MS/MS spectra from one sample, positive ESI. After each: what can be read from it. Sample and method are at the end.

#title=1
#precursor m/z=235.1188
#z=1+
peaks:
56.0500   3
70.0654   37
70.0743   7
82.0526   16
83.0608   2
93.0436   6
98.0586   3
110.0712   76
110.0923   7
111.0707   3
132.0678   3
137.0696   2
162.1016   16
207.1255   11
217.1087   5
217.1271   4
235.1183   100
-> C11H14N4O2, [M+H]+: Cyclo(his-pro) or an isomer (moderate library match). O=C1NC(Cc2cnc[nH]2)C(=O)N2CCCC12. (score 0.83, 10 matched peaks). Retention time: 0.8 min.
Fragment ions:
- 235.1183 C11H15N4O2+ precursor
- 217.1087 C11H13N4O+ loss of H2O
- 162.1016 C9H12N3+ loss of C2H3NO2
- 110.0712 C5H8N3+
- 93.0436 C5H5N2+
- 83.0608 C4H7N2+
- 70.0654 C4H8N+

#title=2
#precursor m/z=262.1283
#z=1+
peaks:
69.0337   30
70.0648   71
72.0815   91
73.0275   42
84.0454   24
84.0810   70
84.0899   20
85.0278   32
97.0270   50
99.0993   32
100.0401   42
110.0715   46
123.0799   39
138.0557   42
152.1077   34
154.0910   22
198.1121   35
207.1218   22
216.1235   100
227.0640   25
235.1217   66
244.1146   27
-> Ion C11H20NO6+, likely [M+H]+ of C11H19NO6; structure open. (p = 0.83). Retention time: 0.8 min.
Fragment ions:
- 216.1235 C10H18NO4+ loss of CH2O2
- 207.1218 C9H19O5+ loss of C2HNO
- 198.1121 C10H16NO3+ loss of CH2O2 + H2O
- 152.1077 C9H14NO+
- 138.0557 C7H8NO2+
- 123.0799 C8H11O+
- 100.0401 C4H6NO2+
- 85.0278 C4H5O2+
- 84.0810 C5H10N+
- 73.0275 C3H5O2+
- 72.0815 C4H10N+
- 70.0648 C4H8N+
- 69.0337 C4H5O+
Chance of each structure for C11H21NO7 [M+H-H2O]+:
- N-(1-Deoxy-1-fructosyl)valine, CC(C)C(NCC1(O)OC(CO)C(O)C1O)C(=O)O 0.04
- N-(1-deoxy-fructopyranos-1-yl)-valine betaine, CC(C)C(NCC1(O)OCC(O)C(O)C1O)C(=O)O 0.04
- CC(C)C(NCC(=O)C(O)C(O)C(O)CO)C(=O)O 0.03
- something else 0.89

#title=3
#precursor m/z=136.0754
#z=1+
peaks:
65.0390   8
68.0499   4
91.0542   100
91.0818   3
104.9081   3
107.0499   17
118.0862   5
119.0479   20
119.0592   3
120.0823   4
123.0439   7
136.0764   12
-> Composition C8H10NO+; not identified further. (p = 1.00). Retention time: 0.8 min.
Fragment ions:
- 136.0764 C8H10NO+ precursor
- 107.0499 C7H7O+ loss of CH3N
- 91.0542 C7H7+ loss of CH3NO
- 65.0390 C5H5+ loss of C3H5NO

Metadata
Sample origin: Bacillus subtilis
Instrument: 6545 Q-TOF LC/MS
Preparation in this study: Culture extracts analysed by LC-MS/MS on an Agilent 6545 Q-TOF.
Strain: NCIB 3610
Project: Bacillus subtilis 3610 TTC induction preliminary results v1
Keywords: Bacillus, Tetrazolium salt, Antagonism, Antimicrobial induction
